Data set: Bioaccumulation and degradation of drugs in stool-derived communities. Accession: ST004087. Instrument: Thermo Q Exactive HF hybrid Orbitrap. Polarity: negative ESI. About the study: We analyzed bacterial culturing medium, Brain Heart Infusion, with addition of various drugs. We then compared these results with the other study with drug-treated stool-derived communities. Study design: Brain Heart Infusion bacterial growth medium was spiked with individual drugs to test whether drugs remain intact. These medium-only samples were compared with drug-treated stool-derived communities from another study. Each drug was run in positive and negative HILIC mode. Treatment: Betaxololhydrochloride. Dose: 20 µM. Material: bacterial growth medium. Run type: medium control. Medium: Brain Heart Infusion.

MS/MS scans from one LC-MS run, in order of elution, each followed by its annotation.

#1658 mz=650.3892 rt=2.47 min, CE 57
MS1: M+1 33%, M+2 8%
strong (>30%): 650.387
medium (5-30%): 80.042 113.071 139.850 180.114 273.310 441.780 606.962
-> Unknown.

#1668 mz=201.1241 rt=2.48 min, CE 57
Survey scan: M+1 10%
strong (>30%): 157.134 [C8H17N2O- (CO2 lost)] 201.124 [precursor]
medium (5-30%): 87.055 [C3H7N2O-] 88.040 [C3H6NO2-] 130.087 [C6H12NO2- (C3H5NO lost)]
weak (<5%): 72.044 [C3H6NO-] 82.065 127.051 [C5H7N2O2- (C4H10O lost)] 139.087 [C7H11N2O- (C2H6O2 lost)] 140.107 [C8H14NO- (CH3NO2 lost)]
-> Composition C9H17N2O3-; not identified further. Class: Carboxylic acids and derivatives. Estimated probability 0.99.

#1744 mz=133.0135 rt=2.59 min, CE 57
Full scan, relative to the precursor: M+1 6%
strong (>30%): 71.013 [C3H3O2- (CH2O3 lost)] 115.003 [C4H3O4- (H2O lost)]
medium (5-30%): 72.992 [C2HO3- (C2H4O2 lost)] 89.023 [C3H5O3- (CO2 lost)] 115.920 133.013 [precursor]
weak (<5%): 59.013 87.008 99.925 114.979 115.023
-> Composition C4H5O5-; not identified further. Estimated probability 0.92.

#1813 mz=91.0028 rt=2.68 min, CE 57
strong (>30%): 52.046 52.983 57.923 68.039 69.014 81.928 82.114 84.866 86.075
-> No confident match or formula.

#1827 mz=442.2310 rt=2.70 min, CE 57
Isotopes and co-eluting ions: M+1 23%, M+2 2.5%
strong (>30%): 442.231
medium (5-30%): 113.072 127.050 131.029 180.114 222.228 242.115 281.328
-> No annotation.

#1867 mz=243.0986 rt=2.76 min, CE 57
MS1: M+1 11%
strong (>30%): 114.055 [C5H8NO2-] 243.099 [precursor]
medium (5-30%): 80.964 102.055 [C4H8NO2-] 113.071 [C5H9N2O-] 127.087 [C6H11N2O-] 128.034 [C5H6NO3-] 155.119 [C8H15N2O- (C2O4 lost)] 181.098 [C9H13N2O2- (CH2O3 lost)] 199.108 [C9H15N2O3- (CO2 lost)] 225.088 [C10H13N2O4- (H2O lost)]
weak (<5%): 82.029 [C4H4NO-] 153.102 [C8H13N2O- (C2H2O4 lost)]
-> Composition C10H15N2O5-; not identified further. Estimated probability 1.00.

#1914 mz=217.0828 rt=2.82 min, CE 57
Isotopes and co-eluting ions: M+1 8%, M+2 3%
strong (>30%): 88.040 [C3H6NO2-] 199.072 [C8H11N2O4- (H2O lost)] 217.083 [precursor]
medium (5-30%): 87.055 [C3H7N2O-] 102.055 [C4H8NO2-] 128.034 [C5H6NO3- (C3H7NO2 lost)] 129.103 [C6H13N2O- (C2O4 lost)] 155.082 [C7H11N2O2- (CH2O3 lost)] 173.092 [C7H13N2O3- (CO2 lost)]
weak (<5%): 82.029 84.044 87.050 99.055 100.040 [C4H6NO2-] 111.008 112.061 112.076 113.071 127.087 136.101
-> Composition C8H13N2O5-; not identified further. Class: Carboxylic acids and derivatives. Estimated probability 1.00.

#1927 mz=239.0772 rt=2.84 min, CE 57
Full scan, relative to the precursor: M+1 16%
strong (>30%): 221.067 [C8H13O7- (H2O lost)] 239.077 [precursor]
medium (5-30%): 59.013 [C2H3O2-] 71.013 [C3H3O2-] 80.964 85.029 [C4H5O2-] 110.033 131.035 [C5H7O4-]
-> Likely formula C8H16O8 ([M-H]-, ion C8H15O8-). Estimated probability 0.96.
Chance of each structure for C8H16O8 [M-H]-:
- 0.09 2,4,5,6,7,8-hexahydroxyoctanoic acid, O=C(O)C(O)CC(O)C(O)C(O)C(O)CO (in silico)
- 0.05 3,4,5,6,7,8-hexahydroxyoctanoic acid, O=C(O)CC(O)C(O)C(O)C(O)C(O)CO
- 0.03 O=C(O)C(O)(CC(O)CO)C(O)C(O)CO (in silico)
- 0.83 not listed

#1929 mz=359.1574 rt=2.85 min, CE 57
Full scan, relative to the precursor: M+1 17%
strong (>30%): 96.008 [C4H2NO2-] 102.055 [C4H8NO2-] 128.035 [C5H6NO3-] 146.045 [C5H8NO4-] 359.157 [precursor]
medium (5-30%): 113.035 [C4H5N2O2-] 115.087 [C5H11N2O-] 116.071 [C5H10NO2-] 212.104 224.066 [C9H10N3O4-] 227.103 [C10H15N2O4-] 230.114 [C9H16N3O4-] 324.121 [C14H18N3O6- (H2O + NH3 lost)] 341.146 [C14H21N4O6- (H2O lost)] 342.131 [C14H20N3O7- (NH3 lost)]
weak (<5%): 84.009 [C3H2NO2-] 304.190
-> Composition C14H23N4O7-; not identified further. Class: Polypeptides. Estimated probability 0.97.

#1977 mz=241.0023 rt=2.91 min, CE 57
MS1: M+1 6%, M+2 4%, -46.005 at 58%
strong (>30%): 80.964 [HO3S-] 241.002 [precursor]
medium (5-30%): 129.019 [C5H5O4-] 159.029 [C6H7O5- (H2O3S lost)] 160.991 [C5H5O4S- (CH4O4 lost)] 179.002 [C5H7O5S- (CH2O3 lost)]
weak (<5%): 59.040 59.062 82.870 85.029 [C4H5O2-] 114.854
-> Composition C6H9O8S-; not identified further. Estimated probability 1.00.

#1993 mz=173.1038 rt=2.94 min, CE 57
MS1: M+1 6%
strong (>30%): 131.082 [C5H11N2O2- (CH2N2 lost)]
medium (5-30%): 173.104 [precursor]
weak (<5%): 111.008 114.055 131.051 131.106 156.077
-> C6H14N4O2, seen as [M-H]-; assigned to Arginine, NC(N)=NCCCC(N)C(=O)O. Class: Carboxylic acids and derivatives. Estimated probability 0.92.
Chance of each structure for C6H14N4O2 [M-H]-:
- 0.92 Arginine, NC(N)=NCCCC(N)C(=O)O
- 0.08 not listed

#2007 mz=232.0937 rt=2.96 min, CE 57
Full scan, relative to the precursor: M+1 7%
strong (>30%): 73.040 [C2H5N2O-] 140.082 [C6H10N3O- (C2H4O4 lost)] 232.094 [precursor]
medium (5-30%): 127.050 [C5H7N2O2-] 145.061 [C5H9N2O3- (C3H5NO2 lost)] 158.093 [C6H12N3O2- (C2H2O3 lost)] 184.072 [C7H10N3O3- (CH4O2 lost)] 202.083 [C7H12N3O4- (CH2O lost)] 214.083 [C8H12N3O4- (H2O lost)]
weak (<5%): 78.916 99.925 101.071 [C4H9N2O-] 114.019 [C4H4NO3-] 115.920 128.034 [C5H6NO3-] 175.941
-> Composition C8H14N3O5-; not identified further. Class: Carboxylic acids and derivatives. Estimated probability 1.00.

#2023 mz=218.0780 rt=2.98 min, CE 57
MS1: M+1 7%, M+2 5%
strong (>30%): 73.040 [C2H5N2O-] 96.008 [C4H2NO2-] 114.019 [C4H4NO3-] 218.078 [precursor]
medium (5-30%): 70.029 [C3H4NO-] 103.050 [C3H7N2O2-] 131.046 [C4H7N2O3- (C3H5NO2 lost)] 144.077 [C5H10N3O2- (C2H2O3 lost)] 170.058 [C6H8N3O3- (CH4O2 lost)] 188.066 [C6H10N3O4- (CH2O lost)] 200.067 [C7H10N3O4- (H2O lost)]
-> Composition C7H12N3O5-; not identified further. Estimated probability 1.00.

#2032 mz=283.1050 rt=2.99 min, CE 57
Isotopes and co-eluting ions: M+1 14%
strong (>30%): 128.035 [C5H6NO3-] 154.062 [C6H8N3O2-] 283.103 [precursor]
medium (5-30%): 93.045 [C5H5N2-] 108.056 [C5H6N3-] 265.093 [C11H13N4O4- (H2O lost)]
-> Composition C11H15N4O5-; not identified further. Class: Carboxylic acids and derivatives. Estimated probability 1.00.

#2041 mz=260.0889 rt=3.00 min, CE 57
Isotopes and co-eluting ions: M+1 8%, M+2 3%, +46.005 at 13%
strong (>30%): 96.008 [C4H2NO2-] 113.035 [C4H5N2O2-] 145.061 [C5H9N2O3-] 242.078 [C9H12N3O5- (H2O lost)]
medium (5-30%): 78.958 80.944 128.034 [C5H6NO3-] 184.893
-> Likely formula C9H15N3O6 ([M-H]-, ion C9H14N3O6-). Estimated probability 0.98.
Chance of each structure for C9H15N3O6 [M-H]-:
- 0.45 aspartylglutamine, NC(=O)CCC(NC(=O)C(N)CC(=O)O)C(=O)O
- 0.05 Asn-Glu, NC(=O)CC(N)C(=O)NC(CCC(=O)O)C(=O)O
- 0.04 glu-asn, NC(=O)CC(NC(=O)C(N)CCC(=O)O)C(=O)O
- 0.04 gamma-Glutamylasparagine, NC(=O)CC(NC(=O)CCC(N)C(=O)O)C(=O)O
- 0.42 not listed
